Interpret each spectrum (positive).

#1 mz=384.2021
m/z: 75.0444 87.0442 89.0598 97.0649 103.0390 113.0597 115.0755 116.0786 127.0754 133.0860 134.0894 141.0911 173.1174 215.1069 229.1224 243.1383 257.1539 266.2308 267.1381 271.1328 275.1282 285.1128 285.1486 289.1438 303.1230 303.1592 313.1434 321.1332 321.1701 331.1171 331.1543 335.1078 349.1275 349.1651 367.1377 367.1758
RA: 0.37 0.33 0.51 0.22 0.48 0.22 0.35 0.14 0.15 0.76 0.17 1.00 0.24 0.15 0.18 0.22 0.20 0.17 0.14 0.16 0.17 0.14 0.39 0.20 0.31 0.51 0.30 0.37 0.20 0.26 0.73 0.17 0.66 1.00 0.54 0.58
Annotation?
Likely formula C19H26O7 ([M+NH4]+, ion C19H30NO7+). Eluted at 296 s.

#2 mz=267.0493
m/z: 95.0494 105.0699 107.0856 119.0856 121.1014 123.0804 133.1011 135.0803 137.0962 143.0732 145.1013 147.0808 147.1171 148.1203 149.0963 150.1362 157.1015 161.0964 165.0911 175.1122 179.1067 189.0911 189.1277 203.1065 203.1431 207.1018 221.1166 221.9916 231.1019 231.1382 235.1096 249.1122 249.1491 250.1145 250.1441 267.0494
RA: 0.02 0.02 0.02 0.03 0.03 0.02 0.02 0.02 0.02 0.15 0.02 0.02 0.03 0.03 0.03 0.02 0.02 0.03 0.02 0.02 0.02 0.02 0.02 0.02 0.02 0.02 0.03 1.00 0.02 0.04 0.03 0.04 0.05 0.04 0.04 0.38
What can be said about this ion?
Likely formula C12H15BrN2 ([M+H]+, ion C12H16BrN2+). Eluted at 296 s.

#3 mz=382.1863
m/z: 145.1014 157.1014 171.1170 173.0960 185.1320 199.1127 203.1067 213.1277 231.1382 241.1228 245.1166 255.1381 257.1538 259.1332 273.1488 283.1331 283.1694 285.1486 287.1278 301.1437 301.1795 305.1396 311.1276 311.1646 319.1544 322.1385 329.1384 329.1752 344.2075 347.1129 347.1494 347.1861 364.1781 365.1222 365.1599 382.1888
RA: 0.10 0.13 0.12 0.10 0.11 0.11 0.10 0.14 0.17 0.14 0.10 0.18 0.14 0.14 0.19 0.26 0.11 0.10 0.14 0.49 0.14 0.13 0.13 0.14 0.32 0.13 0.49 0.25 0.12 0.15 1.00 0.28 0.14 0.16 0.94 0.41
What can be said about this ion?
The ion is C19H28NO7+. Eluted at 298 s.

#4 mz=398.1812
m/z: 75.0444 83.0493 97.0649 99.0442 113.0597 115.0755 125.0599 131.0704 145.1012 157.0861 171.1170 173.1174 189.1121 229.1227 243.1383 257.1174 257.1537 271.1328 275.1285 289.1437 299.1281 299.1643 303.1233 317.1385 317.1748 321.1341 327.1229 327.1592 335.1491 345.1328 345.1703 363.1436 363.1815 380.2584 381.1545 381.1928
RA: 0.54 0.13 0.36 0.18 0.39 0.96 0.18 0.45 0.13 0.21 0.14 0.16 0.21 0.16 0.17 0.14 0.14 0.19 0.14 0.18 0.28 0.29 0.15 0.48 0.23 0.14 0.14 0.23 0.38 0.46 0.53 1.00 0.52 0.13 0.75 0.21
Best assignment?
Likely formula C19H24O8 ([M+NH4]+, ion C19H28NO8+). Eluted at 301 s.

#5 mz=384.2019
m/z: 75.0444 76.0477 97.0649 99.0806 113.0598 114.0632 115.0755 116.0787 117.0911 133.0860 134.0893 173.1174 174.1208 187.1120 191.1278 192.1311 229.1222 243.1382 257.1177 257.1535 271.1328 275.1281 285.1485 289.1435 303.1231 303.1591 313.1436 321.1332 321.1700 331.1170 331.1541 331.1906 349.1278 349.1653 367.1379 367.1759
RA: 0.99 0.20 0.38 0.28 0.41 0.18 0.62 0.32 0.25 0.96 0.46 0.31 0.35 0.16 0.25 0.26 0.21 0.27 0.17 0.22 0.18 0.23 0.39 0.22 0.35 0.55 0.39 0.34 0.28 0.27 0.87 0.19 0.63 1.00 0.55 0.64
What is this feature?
Likely formula C19H26O7 ([M+NH4]+, ion C19H30NO7+). Eluted at 302 s.

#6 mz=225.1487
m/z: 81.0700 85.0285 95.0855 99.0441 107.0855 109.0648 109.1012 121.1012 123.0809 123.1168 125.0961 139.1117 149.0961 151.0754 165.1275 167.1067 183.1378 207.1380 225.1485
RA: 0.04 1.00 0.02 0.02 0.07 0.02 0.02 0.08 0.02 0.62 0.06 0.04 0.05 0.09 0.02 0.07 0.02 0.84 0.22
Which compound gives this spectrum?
Likely formula C13H20O3 ([M+H]+, ion C13H21O3+). Eluted at 302 s.

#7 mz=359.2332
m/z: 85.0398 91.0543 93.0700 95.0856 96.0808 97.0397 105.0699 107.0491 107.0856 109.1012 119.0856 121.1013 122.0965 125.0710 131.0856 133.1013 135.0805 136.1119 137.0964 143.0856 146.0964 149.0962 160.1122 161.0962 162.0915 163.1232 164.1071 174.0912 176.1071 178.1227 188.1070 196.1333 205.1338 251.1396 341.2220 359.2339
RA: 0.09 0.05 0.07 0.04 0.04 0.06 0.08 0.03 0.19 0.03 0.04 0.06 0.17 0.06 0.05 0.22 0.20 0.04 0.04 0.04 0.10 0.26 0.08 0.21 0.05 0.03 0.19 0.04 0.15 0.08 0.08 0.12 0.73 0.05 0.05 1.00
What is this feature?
The ion is C21H31N2O3+. Eluted at 305 s.

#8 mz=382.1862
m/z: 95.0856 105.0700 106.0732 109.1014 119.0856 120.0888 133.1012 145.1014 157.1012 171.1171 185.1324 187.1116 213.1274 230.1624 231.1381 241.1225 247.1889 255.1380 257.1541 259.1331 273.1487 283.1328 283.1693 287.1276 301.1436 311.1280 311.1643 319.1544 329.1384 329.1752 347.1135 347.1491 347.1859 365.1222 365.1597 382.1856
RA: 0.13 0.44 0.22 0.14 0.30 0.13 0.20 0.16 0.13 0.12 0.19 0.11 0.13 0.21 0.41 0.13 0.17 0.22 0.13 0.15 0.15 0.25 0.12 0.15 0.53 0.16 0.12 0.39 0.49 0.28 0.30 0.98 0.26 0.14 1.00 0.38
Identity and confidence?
Likely formula C19H24O7 ([M+NH4]+, ion C19H28NO7+). Eluted at 305 s.

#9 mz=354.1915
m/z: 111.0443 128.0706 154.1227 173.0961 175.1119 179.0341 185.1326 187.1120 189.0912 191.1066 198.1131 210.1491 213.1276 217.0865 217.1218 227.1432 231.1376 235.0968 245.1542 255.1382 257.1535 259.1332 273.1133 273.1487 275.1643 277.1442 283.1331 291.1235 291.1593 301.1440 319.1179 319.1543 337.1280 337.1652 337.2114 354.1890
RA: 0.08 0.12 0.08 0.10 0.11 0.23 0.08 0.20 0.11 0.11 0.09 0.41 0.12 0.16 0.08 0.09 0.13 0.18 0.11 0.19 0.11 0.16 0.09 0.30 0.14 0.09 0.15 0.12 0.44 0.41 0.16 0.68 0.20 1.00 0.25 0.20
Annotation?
The ion is C18H28NO6+. Eluted at 308 s.

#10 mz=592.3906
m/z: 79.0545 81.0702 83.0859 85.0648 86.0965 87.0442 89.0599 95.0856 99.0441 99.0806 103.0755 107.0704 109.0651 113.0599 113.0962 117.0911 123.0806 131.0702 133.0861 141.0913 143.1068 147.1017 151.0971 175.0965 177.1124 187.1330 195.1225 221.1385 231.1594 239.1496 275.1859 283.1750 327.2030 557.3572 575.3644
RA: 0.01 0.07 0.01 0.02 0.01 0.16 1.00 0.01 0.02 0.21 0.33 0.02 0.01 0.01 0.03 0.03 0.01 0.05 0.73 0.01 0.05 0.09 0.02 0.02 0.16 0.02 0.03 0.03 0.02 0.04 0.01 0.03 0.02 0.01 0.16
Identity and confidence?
Likely formula C26H54O13 ([M+NH4]+, ion C26H58NO13+). Eluted at 311 s.

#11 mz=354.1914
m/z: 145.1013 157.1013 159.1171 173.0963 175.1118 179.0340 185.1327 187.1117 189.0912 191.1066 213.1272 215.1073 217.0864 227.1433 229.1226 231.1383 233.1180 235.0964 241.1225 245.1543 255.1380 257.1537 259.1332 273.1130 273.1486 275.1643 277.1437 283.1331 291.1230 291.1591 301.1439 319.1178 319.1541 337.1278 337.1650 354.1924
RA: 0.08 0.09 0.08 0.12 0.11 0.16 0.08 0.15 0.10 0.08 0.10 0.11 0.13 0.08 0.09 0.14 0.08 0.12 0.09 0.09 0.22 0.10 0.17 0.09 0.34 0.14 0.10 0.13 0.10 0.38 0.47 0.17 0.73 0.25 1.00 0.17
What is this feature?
Likely formula C18H24O6 ([M+NH4]+, ion C18H28NO6+). Eluted at 314 s.

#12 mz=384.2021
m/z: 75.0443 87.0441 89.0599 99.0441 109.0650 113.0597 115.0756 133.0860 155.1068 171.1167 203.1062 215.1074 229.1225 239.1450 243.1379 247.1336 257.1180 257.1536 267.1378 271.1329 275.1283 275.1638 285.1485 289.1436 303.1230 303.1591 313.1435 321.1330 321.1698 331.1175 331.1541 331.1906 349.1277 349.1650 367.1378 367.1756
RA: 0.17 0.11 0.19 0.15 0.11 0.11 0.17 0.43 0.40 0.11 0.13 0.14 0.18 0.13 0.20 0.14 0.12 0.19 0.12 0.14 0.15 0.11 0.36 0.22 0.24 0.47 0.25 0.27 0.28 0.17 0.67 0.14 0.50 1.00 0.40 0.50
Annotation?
Likely formula C19H26O7 ([M+NH4]+, ion C19H30NO7+). Eluted at 314 s.

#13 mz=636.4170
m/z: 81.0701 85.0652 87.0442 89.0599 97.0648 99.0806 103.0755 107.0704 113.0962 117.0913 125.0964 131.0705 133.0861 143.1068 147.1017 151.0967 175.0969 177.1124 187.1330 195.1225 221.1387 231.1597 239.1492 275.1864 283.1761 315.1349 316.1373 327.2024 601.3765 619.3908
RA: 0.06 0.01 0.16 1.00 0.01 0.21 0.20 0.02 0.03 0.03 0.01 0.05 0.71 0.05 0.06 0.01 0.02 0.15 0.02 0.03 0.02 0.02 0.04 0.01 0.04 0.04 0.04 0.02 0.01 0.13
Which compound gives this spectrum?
Likely formula C28H58O14 ([M+NH4]+, ion C28H62NO14+). Eluted at 318 s.

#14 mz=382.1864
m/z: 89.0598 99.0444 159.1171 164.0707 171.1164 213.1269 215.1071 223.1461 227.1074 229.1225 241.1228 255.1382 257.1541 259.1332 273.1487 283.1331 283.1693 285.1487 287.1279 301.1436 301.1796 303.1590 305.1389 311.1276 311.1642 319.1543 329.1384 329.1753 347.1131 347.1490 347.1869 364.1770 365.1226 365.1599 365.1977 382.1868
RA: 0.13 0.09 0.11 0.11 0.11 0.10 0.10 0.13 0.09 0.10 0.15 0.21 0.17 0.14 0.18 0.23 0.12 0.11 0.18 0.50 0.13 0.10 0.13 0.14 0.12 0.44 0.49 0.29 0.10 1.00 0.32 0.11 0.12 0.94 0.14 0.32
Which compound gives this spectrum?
The ion is C19H28NO7+. Eluted at 318 s.

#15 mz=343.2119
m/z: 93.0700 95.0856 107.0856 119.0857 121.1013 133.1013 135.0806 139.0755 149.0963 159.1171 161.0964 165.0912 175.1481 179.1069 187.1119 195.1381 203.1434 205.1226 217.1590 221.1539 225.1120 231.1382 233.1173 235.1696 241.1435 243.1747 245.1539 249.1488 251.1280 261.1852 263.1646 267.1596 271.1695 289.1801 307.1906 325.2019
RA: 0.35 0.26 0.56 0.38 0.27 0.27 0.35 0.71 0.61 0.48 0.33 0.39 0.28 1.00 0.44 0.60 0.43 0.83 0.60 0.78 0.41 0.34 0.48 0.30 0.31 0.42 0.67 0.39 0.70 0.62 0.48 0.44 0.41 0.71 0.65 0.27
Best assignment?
Likely formula C18H30O6 ([M+H]+, ion C18H31O6+). Eluted at 323 s.

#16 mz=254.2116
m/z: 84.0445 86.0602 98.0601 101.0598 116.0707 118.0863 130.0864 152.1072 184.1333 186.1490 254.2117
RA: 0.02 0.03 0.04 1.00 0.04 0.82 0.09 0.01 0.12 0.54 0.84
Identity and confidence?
The ion is C15H28NO2+. Eluted at 324 s.

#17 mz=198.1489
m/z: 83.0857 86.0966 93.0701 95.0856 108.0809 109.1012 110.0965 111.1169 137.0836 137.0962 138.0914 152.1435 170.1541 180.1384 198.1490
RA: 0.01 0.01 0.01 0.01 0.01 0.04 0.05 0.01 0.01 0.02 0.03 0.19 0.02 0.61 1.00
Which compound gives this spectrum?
The ion is C11H20NO2+. Eluted at 324 s.

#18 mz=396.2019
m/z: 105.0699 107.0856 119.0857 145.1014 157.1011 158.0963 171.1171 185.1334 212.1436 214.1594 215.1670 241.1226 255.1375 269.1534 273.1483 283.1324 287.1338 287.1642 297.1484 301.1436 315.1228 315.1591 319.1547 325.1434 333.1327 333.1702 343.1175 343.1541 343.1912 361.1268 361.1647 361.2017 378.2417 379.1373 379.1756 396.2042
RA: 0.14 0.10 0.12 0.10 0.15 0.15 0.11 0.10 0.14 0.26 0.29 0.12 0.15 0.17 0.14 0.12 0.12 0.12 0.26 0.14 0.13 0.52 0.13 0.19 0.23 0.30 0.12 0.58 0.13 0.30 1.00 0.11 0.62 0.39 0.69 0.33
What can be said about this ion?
The ion is C20H30NO7+. Eluted at 324 s.

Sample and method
Source given for the study: Ocean Environmental Samples
Mass spectrometer: Q Exactive
Method: Q Exactive
Dataset: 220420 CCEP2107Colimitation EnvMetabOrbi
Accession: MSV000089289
